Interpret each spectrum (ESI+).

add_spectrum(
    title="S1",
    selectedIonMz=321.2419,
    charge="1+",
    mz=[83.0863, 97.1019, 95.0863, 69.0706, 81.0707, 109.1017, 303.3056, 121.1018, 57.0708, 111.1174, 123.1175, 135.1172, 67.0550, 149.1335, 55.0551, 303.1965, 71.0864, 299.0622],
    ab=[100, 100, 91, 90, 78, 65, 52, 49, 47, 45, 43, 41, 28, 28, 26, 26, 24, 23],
    assignment=["C6H11+", "C7H13+", "C7H11+", "C5H9+", "C6H9+", "C8H13+", "", "C9H13+", "C4H9+", "C8H15+", "C9H15+ loss of C11H18O3", "C10H15+ loss of C10H18O3", "C5H7+", "C11H17+ loss of C9H16O3", "C4H7+", "", "C5H11+", ""]
)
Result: The ion is C20H33O3+. Confidence 0.96. Observed at 812 s.

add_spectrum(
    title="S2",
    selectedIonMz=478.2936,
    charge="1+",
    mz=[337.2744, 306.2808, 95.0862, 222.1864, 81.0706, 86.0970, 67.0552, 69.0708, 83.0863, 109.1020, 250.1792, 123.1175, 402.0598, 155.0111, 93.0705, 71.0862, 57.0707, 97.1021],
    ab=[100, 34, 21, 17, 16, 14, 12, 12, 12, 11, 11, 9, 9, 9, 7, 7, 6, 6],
    assignment=["C21H37O3+ loss of C2H8NO4P", "C20H36NO+ loss of C3H9O6P", "C7H11+", "C14H24NO+", "C6H9+", "", "C5H7+", "C5H9+", "C6H11+", "C8H13+", "", "C9H15+", "", "C3H8O5P+", "C7H9+", "C5H11+", "C4H9+", "C7H13+"]
)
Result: [M+H]+ of LPE 18:2, C23H44NO7P (rule-based lipid annotation). Observed at 812 s.

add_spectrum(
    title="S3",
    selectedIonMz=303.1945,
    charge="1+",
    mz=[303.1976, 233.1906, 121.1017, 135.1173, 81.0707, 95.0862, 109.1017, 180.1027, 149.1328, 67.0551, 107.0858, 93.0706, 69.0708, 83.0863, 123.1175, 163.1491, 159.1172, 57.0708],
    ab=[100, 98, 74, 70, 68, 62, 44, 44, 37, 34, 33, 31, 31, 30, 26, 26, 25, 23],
    assignment=["C19H27O3+ precursor", "C16H25O+ loss of C3H2O2", "C9H13+ loss of C10H14O3", "C10H15+ loss of C9H12O3", "C6H9+", "C7H11+", "C8H13+ loss of C11H14O3", "", "C11H17+ loss of C8H10O3", "C5H7+", "C8H11+ loss of C11H16O3", "C7H9+", "C5H9+", "C6H11+", "C9H15+ loss of C10H12O3", "C12H19+ loss of C7H8O3", "C12H15+ loss of C7H12O3", "C4H9+"]
)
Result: The ion is C19H27O3+. Confidence 0.99. Observed at 812 s.

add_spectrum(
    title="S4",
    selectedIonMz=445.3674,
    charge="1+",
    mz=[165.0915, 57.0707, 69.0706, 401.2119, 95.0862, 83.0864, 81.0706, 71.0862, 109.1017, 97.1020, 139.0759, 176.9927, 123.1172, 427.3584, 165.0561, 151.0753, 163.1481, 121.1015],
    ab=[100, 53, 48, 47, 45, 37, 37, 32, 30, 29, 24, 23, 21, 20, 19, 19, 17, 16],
    assignment=["C10H13O2+", "C4H9+", "C5H9+", "", "C7H11+", "C6H11+", "C6H9+", "C5H11+", "C8H13+", "C7H13+", "C8H11O2+", "", "C9H15+", "C29H47O2+ loss of H2O", "C9H9O3+", "C9H11O2+", "C12H19+", "C9H13+"]
)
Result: The ion is C29H49O3+. Confidence 0.98. Observed at 813 s.
Possible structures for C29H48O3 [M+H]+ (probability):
  5% CC(=CC(=O)c1c(C)c(O)c(C)c(C)c1O)CCCC(C)CCCC(C)CCCC(C)C
  4% 1-(2-Hydroxy-phenoxy)-trieicos-1-en-3-on, CCCCCCCCCCCCCCCCCCCCC(=O)C=COc1ccccc1O
  4% 1-(4-hydroxy-3-methoxyphenyl)docos-2-en-1-one, CCCCCCCCCCCCCCCCCCCC=CC(=O)c1ccc(O)c(OC)c1
  3% CCCCCCCCCCCCCCCCCCC=CC(=O)c1ccc(OC)c(OC)c1 (in silico)
  84% none of these

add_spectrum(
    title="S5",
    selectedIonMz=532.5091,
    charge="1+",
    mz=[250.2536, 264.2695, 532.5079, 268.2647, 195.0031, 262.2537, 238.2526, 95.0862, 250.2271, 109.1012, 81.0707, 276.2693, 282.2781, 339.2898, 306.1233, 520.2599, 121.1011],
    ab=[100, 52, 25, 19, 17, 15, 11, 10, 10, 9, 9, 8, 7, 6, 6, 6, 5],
    assignment=["C17H32N+", "C18H34N+", "C35H66NO2+ precursor", "C17H34NO+", "", "C18H32N+", "", "C7H11+", "", "C8H13+", "C6H9+", "C19H34N+", "", "", "", "", "C9H13+"]
)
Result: The ion is C35H66NO2+. Class: Sphingolipids. Confidence 0.99. Observed at 813 s.

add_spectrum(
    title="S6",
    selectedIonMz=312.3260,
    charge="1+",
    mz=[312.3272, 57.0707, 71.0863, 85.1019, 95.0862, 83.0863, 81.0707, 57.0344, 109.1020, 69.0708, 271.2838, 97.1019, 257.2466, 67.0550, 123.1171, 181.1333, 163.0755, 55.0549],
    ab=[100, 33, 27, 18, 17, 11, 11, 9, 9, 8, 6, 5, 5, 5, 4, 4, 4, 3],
    assignment=["C20H42NO+ precursor", "C4H9+", "C5H11+", "C6H13+", "C7H11+", "C6H11+", "C6H9+", "C3H5O+", "C8H13+", "C5H9+", "", "C7H13+", "", "C5H7+", "C9H15+ loss of C11H27NO", "", "", "C4H7+"]
)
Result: The ion is C20H42NO+. Confidence 0.94. Observed at 814 s.

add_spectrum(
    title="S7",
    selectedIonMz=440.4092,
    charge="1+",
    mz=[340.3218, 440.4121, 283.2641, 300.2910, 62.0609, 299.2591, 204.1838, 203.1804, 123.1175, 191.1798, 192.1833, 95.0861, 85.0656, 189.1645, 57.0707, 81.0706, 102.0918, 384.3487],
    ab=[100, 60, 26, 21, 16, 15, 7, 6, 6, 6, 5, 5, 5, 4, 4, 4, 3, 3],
    assignment=["C21H42NO2+ loss of C6H12O", "C27H54NO3+ precursor", "C18H35O2+ loss of C9H19NO", "C18H38NO2+ loss of C9H16O", "C2H8NO+", "C18H35O3+ loss of C9H19N", "", "C15H23+", "C9H15+", "C14H23+", "", "C7H11+", "C5H9O+", "", "", "", "", ""]
)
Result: Likely formula C27H53NO3 ([M+H]+, ion C27H54NO3+). Confidence 0.94. Observed at 814 s.
Possible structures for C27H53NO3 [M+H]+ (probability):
  20% CCCCCCCCCCCCCCCC(=O)OCCN1C(C)(C)CC(O)CC1(C)C (in silico)
  80% none of these

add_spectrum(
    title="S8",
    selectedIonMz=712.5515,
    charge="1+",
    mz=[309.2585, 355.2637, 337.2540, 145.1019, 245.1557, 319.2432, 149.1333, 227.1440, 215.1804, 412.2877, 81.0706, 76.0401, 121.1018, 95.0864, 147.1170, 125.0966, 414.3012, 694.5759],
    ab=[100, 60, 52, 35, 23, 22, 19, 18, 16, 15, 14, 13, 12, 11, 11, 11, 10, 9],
    assignment=["C23H33+", "C24H35O2+", "C24H33O+", "C11H13+", "", "C24H31+", "C11H17+", "C16H19O+", "C16H23+", "C26H38NO3+", "C6H9+", "C2H6NO2+", "C9H13+", "C7H11+", "C11H15+", "C8H13O+", "C26H40NO3+", ""]
)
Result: Likely formula C44H73NO6 ([M+H]+, ion C44H74NO6+). Class: Steroids and steroid derivatives. Confidence 0.92. Observed at 815 s.
Possible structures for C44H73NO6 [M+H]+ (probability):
  19% CCCCCCCCC=CCCCCCCCC(=O)OC1CCC2(C)C(CCC3C2CC(=O)C2(C)C(C(C)CCC(=O)NCC(=O)O)CCC32)C1 (in silico)
  81% none of these

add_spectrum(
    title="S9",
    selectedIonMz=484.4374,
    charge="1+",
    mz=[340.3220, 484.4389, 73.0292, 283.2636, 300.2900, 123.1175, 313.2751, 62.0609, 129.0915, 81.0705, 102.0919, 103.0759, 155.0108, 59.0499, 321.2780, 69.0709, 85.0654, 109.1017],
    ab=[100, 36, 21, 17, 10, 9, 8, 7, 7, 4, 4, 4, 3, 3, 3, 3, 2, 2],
    assignment=["C21H42NO2+ loss of C8H16O2", "C29H58NO4+ precursor", "C3H5O2+", "C18H35O2+", "C18H38NO2+ loss of C11H20O2", "C9H15+", "C19H37O3+ loss of C10H21NO", "C2H8NO+", "C7H13O2+", "C6H9+", "", "", "", "", "", "", "", ""]
)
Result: The ion is C29H58NO4+. Class: Fatty Acyls. Confidence 0.92. Observed at 816 s.

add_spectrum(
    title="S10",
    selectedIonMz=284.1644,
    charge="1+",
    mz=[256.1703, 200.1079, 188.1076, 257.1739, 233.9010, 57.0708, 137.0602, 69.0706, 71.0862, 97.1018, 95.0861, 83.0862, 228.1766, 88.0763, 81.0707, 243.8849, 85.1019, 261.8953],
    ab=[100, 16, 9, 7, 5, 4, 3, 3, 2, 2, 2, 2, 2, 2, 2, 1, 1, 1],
    assignment=["C17H22NO+ loss of CO", "C13H14NO+ loss of C5H8O", "C12H14NO+ loss of C6H8O", "", "", "", "", "", "", "", "", "", "", "", "", "", "", ""]
)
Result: The ion is C18H22NO2+. Confidence 0.99. Observed at 816 s.

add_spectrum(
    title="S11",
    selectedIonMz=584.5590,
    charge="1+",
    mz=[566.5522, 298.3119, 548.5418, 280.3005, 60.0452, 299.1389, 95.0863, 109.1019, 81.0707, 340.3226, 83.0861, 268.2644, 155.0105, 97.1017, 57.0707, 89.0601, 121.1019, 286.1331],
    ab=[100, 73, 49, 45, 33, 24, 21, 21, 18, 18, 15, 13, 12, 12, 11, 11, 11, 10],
    assignment=["C36H72NO3+ loss of H2O", "C19H40NO+", "C36H70NO2+ loss of 2 H2O", "C19H38N+", "C2H6NO+", "", "C7H11+", "C8H13+", "C6H9+", "C21H42NO2+", "C6H11+", "C17H34NO+", "", "C7H13+", "C4H9+", "", "C9H13+", ""]
)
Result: Likely formula C36H73NO4 ([M+H]+, ion C36H74NO4+). Class: Sphingolipids. Confidence 0.96. Observed at 816 s.

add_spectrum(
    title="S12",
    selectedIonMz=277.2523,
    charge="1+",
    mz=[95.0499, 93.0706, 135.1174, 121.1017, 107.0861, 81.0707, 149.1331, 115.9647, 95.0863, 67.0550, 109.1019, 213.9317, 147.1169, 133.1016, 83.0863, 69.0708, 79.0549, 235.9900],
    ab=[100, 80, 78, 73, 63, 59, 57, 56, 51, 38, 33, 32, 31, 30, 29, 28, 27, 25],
    assignment=["C6H7O+ loss of C13H26", "C7H9+ loss of C12H24O", "C10H15+ loss of C9H18O", "C9H13+ loss of C10H20O", "C8H11+ loss of C11H22O", "C6H9+ loss of C13H24O", "C11H17+ loss of C8H16O", "", "C7H11+ loss of C12H22O", "C5H7+", "C8H13+ loss of C11H20O", "", "C11H15+ loss of C8H18O", "C10H13+ loss of C9H20O", "C6H11+ loss of C13H22O", "C5H9+", "C6H7+ loss of C13H26O", ""]
)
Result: The ion is C19H33O+. Confidence 0.98. Observed at 817 s.

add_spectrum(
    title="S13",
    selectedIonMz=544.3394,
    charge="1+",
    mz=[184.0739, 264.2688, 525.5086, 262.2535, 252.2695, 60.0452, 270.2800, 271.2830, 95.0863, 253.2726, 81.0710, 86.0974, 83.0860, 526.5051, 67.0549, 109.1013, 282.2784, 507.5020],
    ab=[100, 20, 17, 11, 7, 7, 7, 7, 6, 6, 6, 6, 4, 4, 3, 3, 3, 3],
    assignment=["C5H15NO4P+", "C18H34N+", "", "C18H32N+", "C17H34N+", "C2H6NO+", "C17H36NO+", "", "C7H11+", "", "C6H9+", "C5H12N+", "", "", "", "", "", ""]
)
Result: Level 3: LPC 20:4 | C28H50NO7P | [M+H]+. Double-bond position and branching are not determined. Observed at 818 s.

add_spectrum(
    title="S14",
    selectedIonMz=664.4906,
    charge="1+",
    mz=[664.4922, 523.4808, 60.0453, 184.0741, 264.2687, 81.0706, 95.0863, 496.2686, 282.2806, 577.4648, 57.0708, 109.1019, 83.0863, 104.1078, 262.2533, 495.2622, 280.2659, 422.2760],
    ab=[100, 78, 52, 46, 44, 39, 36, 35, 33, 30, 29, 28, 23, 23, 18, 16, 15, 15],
    assignment=["C35H71NO8P+ precursor", "", "C2H6NO+", "C5H15NO4P+", "", "C6H9+", "C7H11+", "", "C18H36NO+", "", "C4H9+", "C8H13+", "C6H11+", "C5H14NO+", "C18H32N+", "", "", ""]
)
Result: Fragments are those of a phosphatidylcholine. Mass fits PC 27:0, C35H70NO8P, as [M+H]+. Observed at 818 s.

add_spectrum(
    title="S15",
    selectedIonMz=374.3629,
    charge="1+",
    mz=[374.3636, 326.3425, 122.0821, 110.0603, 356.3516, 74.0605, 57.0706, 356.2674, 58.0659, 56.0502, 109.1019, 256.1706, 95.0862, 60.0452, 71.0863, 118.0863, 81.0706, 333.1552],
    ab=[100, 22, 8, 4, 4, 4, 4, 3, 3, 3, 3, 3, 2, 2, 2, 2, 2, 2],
    assignment=["C22H48NO3+ precursor", "C21H44NO+ loss of CH4O2", "C4H12NO3+", "", "", "C3H8NO+", "C4H9+", "", "C3H8N+", "C3H6N+", "C8H13+", "", "C7H11+", "C2H6NO+", "C5H11+", "C5H12NO2+", "C6H9+", ""]
)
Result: Best ion formula, uncertain: C22H48NO3+. Confidence 0.68. Observed at 819 s.

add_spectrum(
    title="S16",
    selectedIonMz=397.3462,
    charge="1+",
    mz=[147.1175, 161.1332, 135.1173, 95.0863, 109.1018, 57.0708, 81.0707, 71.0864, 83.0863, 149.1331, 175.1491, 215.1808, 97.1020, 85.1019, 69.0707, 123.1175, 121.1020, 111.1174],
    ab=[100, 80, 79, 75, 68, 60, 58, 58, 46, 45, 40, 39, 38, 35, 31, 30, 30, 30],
    assignment=["C11H15+", "C12H17+", "C10H15+", "C7H11+", "C8H13+", "C4H9+", "C6H9+", "C5H11+", "C6H11+", "C11H17+", "C13H19+", "C16H23+ loss of C12H22O", "C7H13+", "C6H13+", "C5H9+", "C9H15+", "C9H13+", "C8H15+"]
)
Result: The ion is C28H45O+. Class: Steroids and steroid derivatives. Confidence 1.00. Observed at 819 s.
Possible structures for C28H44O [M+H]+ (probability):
  8% ergosta-5,7,24(28)-trien-3beta-ol, C=C(CCC(C)C1CCC2C3=CC=C4CC(O)CCC4(C)C3CCC21C)C(C)C
  5% Vitamin D2, C=C1CCC(O)CC1=CC=C1CCCC2(C)C1CCC2C(C)C=CC(C)C(C)C
  87% none of these

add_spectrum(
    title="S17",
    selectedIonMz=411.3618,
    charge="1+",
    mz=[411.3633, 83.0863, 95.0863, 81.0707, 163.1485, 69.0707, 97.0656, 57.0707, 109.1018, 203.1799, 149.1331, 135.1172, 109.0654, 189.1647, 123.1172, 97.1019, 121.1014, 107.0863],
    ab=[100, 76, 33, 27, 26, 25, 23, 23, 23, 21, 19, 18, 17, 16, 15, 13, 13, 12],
    assignment=["C29H47O+ precursor", "C6H11+", "C7H11+", "C6H9+", "C12H19+", "C5H9+", "C6H9O+", "C4H9+", "C8H13+", "C15H23+", "C11H17+", "C10H15+", "C7H9O+", "C14H21+", "C9H15+", "C7H13+", "C9H13+", "C8H11+"]
)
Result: The ion is C29H47O+. Class: Steroids and steroid derivatives. Confidence 1.00. Observed at 819 s.

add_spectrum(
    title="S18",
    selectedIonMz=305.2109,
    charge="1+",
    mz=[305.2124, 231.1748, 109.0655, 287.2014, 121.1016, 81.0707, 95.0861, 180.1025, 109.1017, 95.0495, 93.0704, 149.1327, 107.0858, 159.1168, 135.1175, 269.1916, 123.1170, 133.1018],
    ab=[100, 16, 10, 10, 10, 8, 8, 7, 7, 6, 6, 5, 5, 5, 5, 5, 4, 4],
    assignment=["C19H29O3+ precursor", "C16H23O+ loss of C3H6O2", "C7H9O+ loss of C12H20O2", "C19H27O2+ loss of H2O", "C9H13+ loss of C10H16O3", "C6H9+", "C7H11+", "", "C8H13+ loss of C11H16O3", "C6H7O+", "C7H9+", "C11H17+ loss of C8H12O3", "C8H11+ loss of C11H18O3", "C12H15+ loss of C7H14O3", "C10H15+ loss of C9H14O3", "C19H25O+ loss of 2 H2O", "C9H15+ loss of C10H14O3", "C10H13+ loss of C9H16O3"]
)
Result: The ion is C19H29O3+. Confidence 0.99. Observed at 820 s.

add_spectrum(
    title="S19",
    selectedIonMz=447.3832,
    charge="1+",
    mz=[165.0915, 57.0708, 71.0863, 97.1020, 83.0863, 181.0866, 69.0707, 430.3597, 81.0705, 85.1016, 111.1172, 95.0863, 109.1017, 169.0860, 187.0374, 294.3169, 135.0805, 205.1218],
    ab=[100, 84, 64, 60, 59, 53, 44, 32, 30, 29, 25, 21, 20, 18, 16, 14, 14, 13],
    assignment=["C10H13O2+", "C4H9+", "C5H11+", "C7H13+", "C6H11+", "C10H13O3+", "C5H9+", "", "C6H9+", "C6H13+", "C8H15+", "C7H11+", "C8H13+", "C9H13O3+", "", "", "C9H11O+", ""]
)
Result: The ion is C29H51O3+. Class: Prenol lipids. Confidence 1.00. Observed at 820 s.
Possible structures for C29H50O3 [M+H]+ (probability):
  30% Tocopherylquinone, CC1=C(C)C(=O)C(CCC(C)(O)CCCC(C)CCCC(C)CCCC(C)C)=C(C)C1=O
  16% Cc1c(O)c(C)c2c(c1CO)OC(C)(CCCC(C)CCCC(C)CCCC(C)C)CC2
  10% CC1=C(C)C2(O)OC(C)(CCCC(C)CCCC(C)CCCC(C)C)CCC2=C(C)C1=O
  7% CC1=C(C)C2=C(CCC(C)(CCCC(C)CCCC(C)CCCC(C)C)O2)C(C)(O)C1=O
  6% Cc1c(C)c2c(c(C)c1OO)CCC(C)(CCCC(C)CCCC(C)CCCC(C)C)O2
  31% none of these

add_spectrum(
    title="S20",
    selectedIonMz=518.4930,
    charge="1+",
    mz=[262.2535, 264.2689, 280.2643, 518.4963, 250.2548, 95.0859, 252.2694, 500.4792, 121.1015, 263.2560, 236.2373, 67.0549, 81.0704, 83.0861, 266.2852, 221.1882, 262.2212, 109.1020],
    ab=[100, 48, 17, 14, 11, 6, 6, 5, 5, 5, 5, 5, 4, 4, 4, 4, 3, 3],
    assignment=["C18H32N+", "C18H34N+", "C18H34NO+", "C34H64NO2+ precursor", "C17H32N+", "C7H11+", "C17H34N+", "", "C9H13+", "", "", "C5H7+", "C6H9+", "C6H11+", "", "", "", ""]
)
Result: The ion is C34H64NO2+. Confidence 1.00. Observed at 820 s.

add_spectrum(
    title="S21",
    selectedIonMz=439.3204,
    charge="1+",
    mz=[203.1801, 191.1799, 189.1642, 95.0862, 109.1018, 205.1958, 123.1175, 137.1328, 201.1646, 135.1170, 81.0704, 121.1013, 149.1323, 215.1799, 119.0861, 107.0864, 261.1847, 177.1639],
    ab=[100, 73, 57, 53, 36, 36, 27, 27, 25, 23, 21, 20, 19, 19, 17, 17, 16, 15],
    assignment=["C15H23+", "C14H23+", "C14H21+", "C7H11+", "C8H13+", "C15H25+", "C9H15+", "C10H17+", "C15H21+", "C10H15+", "C6H9+", "C9H13+", "C11H17+", "C16H23+", "C9H11+", "C8H11+", "", "C13H21+"]
)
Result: The ion is C29H43O3+. Confidence 0.99. Observed at 821 s.

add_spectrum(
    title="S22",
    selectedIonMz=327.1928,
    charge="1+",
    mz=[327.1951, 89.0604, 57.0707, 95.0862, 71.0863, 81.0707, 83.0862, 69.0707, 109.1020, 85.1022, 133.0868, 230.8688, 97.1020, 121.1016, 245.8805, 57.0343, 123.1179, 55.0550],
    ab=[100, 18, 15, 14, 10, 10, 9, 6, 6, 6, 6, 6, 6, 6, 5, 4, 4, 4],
    assignment=["C19H28NaO3+ precursor", "", "C4H9+", "C7H11+", "C5H11+", "C6H9+", "C6H11+", "C5H9+", "C8H13+", "C6H13+", "", "", "C7H13+", "C9H13+", "", "C3H5O+", "C9H15+", "C4H7+"]
)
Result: The ion is C19H28NaO3+. Another ion of the same compound would help confirm this. Confidence 0.97. Observed at 821 s.

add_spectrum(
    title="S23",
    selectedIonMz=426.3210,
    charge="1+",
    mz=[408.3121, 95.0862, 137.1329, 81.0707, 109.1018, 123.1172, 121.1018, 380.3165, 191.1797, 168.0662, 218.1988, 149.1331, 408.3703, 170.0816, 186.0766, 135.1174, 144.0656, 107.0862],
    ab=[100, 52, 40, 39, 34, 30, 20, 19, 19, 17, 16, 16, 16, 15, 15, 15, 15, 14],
    assignment=["C24H42NO4+ loss of H2O", "C7H11+", "C10H17+", "C6H9+", "C8H13+", "C9H15+", "C9H13+", "C23H42NO3+ loss of CH2O2", "C14H23+", "C8H10NO3+", "", "C11H17+", "", "C8H12NO3+", "C8H12NO4+", "C10H15+", "C6H10NO3+", "C8H11+"]
)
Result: The ion is C24H44NO5+. Confidence 0.97. Observed at 822 s.

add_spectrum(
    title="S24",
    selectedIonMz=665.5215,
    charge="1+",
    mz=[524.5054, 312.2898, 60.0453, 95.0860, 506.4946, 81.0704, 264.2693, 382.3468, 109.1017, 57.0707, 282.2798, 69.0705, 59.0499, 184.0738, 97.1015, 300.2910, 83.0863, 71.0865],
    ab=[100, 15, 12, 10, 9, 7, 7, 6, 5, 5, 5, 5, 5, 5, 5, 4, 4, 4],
    assignment=["C33H66NO3+ loss of C2H8NO4P", "", "C2H6NO+", "C7H11+", "C33H64NO2+ loss of C2H10NO5P", "C6H9+", "C18H34N+", "", "C8H13+", "C4H9+", "C18H36NO+", "C5H9+", "C3H7O+", "C5H15NO4P+", "C7H13+", "C18H38NO2+", "C6H11+", ""]
)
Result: Likely formula C35H73N2O7P ([M+H]+, ion C35H74N2O7P+). Class: Organic phosphoric acids and derivatives. Confidence 0.93. Observed at 822 s.

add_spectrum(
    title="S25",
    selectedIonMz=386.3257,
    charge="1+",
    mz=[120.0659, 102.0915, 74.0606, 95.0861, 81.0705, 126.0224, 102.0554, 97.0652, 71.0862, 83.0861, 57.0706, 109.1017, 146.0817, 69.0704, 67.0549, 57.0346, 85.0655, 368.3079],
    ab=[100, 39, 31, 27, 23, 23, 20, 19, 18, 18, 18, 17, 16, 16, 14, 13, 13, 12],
    assignment=["C4H10NO3+", "C5H12NO+", "C3H8NO+", "C7H11+", "C6H9+", "", "C4H8NO2+", "C6H9O+", "C5H11+", "C6H11+", "C4H9+", "C8H13+", "C6H12NO3+", "C5H9+", "C5H7+", "C3H5O+", "C5H9O+", ""]
)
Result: The ion is C22H44NO4+. Class: Carboxylic acids and derivatives. Confidence 0.99. Observed at 822 s.

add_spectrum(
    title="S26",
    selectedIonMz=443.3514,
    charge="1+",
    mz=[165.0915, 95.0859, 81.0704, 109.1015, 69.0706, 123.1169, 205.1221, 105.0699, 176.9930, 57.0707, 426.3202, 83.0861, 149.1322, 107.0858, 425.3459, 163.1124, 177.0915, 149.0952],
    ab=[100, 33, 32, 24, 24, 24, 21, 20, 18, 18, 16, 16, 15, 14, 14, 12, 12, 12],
    assignment=["C10H13O2+", "C7H11+", "C6H9+", "C8H13+", "C5H9+", "C9H15+", "", "C8H9+", "", "C4H9+", "", "C6H11+", "C11H17+", "C8H11+", "", "C11H15O+", "C11H13O2+", ""]
)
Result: The ion is C29H47O3+. Class: Prenol lipids. Confidence 1.00. Observed at 823 s.
Possible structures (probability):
  17% 13'-carboxy-alpha-tocopherol, Cc1c(C)c2c(c(C)c1O)CCC(C)(CCCC(C)CCCC(C)CCCC(C)C(=O)O)O2 as [M+H-H2O]+
  6% CC(C)=CCCC(C)=CCCC(C)=CCCC(C)(O)CCc1c(C)c(O)c(C)c(C)c1O as [M+H]+
  4% CC(C=O)=CCCC(C)CCCC(C)CCCC1(C)CCc2c(C)c(O)c(C)c(C)c2O1 as [M+H]+ (in silico)
  73% none of these

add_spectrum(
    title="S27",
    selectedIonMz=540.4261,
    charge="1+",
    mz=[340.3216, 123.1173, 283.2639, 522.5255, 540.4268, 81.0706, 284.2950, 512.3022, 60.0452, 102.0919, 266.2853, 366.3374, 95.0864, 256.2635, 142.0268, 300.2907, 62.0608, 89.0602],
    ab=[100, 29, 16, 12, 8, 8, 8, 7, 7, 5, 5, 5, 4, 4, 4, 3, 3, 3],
    assignment=["C21H42NO2+", "C9H15+", "C18H35O2+", "", "C31H58NO6+ precursor", "C6H9+", "", "", "C2H6NO+", "C5H12NO+", "C18H36N+", "C23H44NO2+ loss of C8H14O4", "C7H11+", "", "", "", "", ""]
)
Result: Likely formula C31H57NO6 ([M+H]+, ion C31H58NO6+). Class: Fatty Acyls. Confidence 0.91. Observed at 824 s.
Possible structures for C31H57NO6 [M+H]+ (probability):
  23% CCCCCCCCCCCCCCCC(=O)OCCN1C(C)(C)CC(OC(=O)CCC(=O)O)CC1(C)C (in silico)
  77% none of these

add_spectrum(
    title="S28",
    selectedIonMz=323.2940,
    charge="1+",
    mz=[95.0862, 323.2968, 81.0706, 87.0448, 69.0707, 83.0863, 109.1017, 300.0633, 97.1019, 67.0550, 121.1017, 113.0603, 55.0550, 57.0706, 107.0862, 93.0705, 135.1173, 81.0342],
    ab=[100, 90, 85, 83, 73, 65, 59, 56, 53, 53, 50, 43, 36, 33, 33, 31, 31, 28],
    assignment=["C7H11+", "C21H39O2+ precursor", "C6H9+", "C4H7O2+", "C5H9+", "C6H11+", "C8H13+", "", "C7H13+", "C5H7+", "C9H13+", "C6H9O2+", "C4H7+", "C4H9+", "C8H11+", "C7H9+", "C10H15+ loss of C11H24O2", "C5H5O+"]
)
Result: The ion is C21H39O2+. Class: Fatty Acyls. Confidence 1.00. Observed at 824 s.

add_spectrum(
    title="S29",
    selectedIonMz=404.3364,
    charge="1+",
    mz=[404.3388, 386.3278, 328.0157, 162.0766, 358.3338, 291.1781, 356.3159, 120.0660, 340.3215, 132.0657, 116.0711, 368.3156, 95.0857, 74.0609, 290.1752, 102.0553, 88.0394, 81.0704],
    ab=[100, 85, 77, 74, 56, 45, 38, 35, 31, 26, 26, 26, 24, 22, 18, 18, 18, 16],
    assignment=["C22H46NO5+ precursor", "C22H44NO4+ loss of H2O", "", "C6H12NO4+", "C21H44NO3+ loss of CH2O2", "", "", "C4H10NO3+", "C21H42NO2+ loss of CH2O2 + H2O", "C5H10NO3+", "C5H10NO2+", "", "C7H11+", "C3H8NO+", "", "C4H8NO2+", "C3H6NO2+", "C6H9+"]
)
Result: Likely formula C22H45NO5 ([M+H]+, ion C22H46NO5+). Confidence 0.97. Observed at 825 s.

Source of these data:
Source given for the study: cereal vinegar sediment (food)
Acquired on: Q Exactive HF-X
Preparation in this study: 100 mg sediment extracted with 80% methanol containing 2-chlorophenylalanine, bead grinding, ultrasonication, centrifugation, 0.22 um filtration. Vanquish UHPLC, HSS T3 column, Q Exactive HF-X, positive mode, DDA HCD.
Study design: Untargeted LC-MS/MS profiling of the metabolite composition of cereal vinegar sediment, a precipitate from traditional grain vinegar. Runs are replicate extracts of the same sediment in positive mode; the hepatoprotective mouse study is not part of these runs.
Run details: extract: 80% methanol; method: positive mode, HSS T3, Q Exactive HF-X; material: cereal vinegar sediment
Dataset: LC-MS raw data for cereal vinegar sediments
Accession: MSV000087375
